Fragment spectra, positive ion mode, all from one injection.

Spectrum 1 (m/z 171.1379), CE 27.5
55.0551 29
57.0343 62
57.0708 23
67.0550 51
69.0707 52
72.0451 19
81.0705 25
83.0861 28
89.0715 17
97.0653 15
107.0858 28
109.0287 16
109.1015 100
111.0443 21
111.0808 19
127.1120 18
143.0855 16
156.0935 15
Likely formula C10H18O2 ([M+H]+, ion C10H19O2+).

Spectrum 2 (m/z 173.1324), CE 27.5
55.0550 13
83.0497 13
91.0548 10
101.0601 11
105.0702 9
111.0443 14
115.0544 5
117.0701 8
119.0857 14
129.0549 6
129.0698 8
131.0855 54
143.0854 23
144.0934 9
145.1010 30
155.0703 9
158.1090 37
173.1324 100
Peaks explained: 145.1010 C11H13+, 143.0854 C11H11+, 131.0855 C10H11+, 119.0857 C9H11+, 91.0548 C7H7+, 55.0550 C4H7+. Composition C13H17+; not identified further.

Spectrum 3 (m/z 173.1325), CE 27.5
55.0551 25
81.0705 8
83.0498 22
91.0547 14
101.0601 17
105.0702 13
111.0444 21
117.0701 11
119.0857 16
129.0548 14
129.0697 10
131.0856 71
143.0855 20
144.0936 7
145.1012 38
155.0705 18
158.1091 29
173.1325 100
Composition C13H17+; not identified further.
Structure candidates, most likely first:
- 1,1,6-Trimethyl-1,2-dihydronaphthalene, Cc1ccc2c(c1)C=CCC2(C)C as [M+H]+: 19%
- 4,6,7-trimethyl-1,2,3,4-tetrahydronaphthalen-1-ol, Cc1cc2c(cc1C)C(O)CCC2C as [M+H-H2O]+: 9%
- 2,2,4,7-tetramethyl-1,3-dihydroinden-1-ol, Cc1ccc(C)c2c1CC(C)(C)C2O as [M+H-H2O]+: 5%
- not listed: 67%

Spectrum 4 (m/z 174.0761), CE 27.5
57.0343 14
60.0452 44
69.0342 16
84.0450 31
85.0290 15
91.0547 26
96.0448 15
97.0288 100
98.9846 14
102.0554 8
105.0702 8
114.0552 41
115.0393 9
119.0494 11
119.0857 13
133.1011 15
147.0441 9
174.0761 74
Composition C7H12NO4+; not identified further. Class: Organooxygen compounds.

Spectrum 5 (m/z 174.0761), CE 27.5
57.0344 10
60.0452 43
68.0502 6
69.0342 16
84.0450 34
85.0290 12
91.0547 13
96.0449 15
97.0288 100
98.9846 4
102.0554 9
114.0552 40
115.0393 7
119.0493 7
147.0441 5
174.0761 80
Fragments: 114.0552 C5H8NO2+, 97.0288 C5H5O2+, 84.0450 C4H6NO+, 60.0452 C2H6NO+. Composition C7H12NO4+; not identified further. Class: Organooxygen compounds.

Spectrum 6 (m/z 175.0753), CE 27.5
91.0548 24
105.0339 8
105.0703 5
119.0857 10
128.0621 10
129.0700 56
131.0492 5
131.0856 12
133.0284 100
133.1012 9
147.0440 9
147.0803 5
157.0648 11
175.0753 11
Composition C11H11O2+; not identified further.

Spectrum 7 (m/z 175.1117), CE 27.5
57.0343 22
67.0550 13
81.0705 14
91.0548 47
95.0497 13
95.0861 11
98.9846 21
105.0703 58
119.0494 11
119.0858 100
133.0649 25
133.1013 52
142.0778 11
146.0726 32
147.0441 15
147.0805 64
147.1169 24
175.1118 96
Fragments: 147.0805 C10H11O+, 119.0858 C9H11+. Composition C12H15O+; not identified further.

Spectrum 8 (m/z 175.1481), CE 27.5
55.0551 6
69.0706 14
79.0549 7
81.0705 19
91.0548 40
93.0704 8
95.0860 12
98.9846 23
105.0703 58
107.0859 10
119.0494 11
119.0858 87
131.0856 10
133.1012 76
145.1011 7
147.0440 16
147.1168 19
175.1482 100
Composition C13H19+; not identified further.
Structure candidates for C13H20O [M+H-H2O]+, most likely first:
- 2,5,5-trimethyl-1,3,6,7-tetrahydronaphthalen-2-ol, CC1(O)CC=C2C(=CCCC2(C)C)C1: 12%
- CC1=CC2=CC(O)CC(C)(C)C2CC1 (in silico): 3%
- not listed: 85%

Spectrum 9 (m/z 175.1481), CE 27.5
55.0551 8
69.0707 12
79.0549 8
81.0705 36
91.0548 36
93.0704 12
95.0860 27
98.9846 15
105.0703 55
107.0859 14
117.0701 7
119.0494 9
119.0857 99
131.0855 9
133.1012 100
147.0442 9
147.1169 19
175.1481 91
Composition C13H19+; not identified further.
Structure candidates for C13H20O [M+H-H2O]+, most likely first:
- 2,5,5-trimethyl-1,3,6,7-tetrahydronaphthalen-2-ol, CC1(O)CC=C2C(=CCCC2(C)C)C1: 12%
- CC1=CC2=CC(O)CC(C)(C)C2CC1 (in silico): 3%
- not listed: 85%

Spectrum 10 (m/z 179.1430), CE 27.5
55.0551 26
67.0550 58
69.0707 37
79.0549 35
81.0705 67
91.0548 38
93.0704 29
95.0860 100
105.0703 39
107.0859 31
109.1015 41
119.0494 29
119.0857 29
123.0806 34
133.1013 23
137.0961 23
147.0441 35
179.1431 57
Composition C12H19O+; not identified further.

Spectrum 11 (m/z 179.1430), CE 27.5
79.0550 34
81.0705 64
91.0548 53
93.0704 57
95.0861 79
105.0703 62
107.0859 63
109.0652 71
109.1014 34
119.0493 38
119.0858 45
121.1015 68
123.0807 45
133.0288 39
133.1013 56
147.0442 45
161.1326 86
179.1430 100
Composition C12H19O+; not identified further.

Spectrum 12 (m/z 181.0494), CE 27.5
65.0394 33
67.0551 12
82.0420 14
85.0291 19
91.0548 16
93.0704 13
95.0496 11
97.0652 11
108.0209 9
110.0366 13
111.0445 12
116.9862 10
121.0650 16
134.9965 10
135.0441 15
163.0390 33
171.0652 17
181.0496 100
Composition C9H9O4+; not identified further.

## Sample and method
Study organism: Carya illinoinensis
Instrument: Q Exactive
Title: Reference metabolome of Carya illinoinensis, several tissues, redundant spectra removed
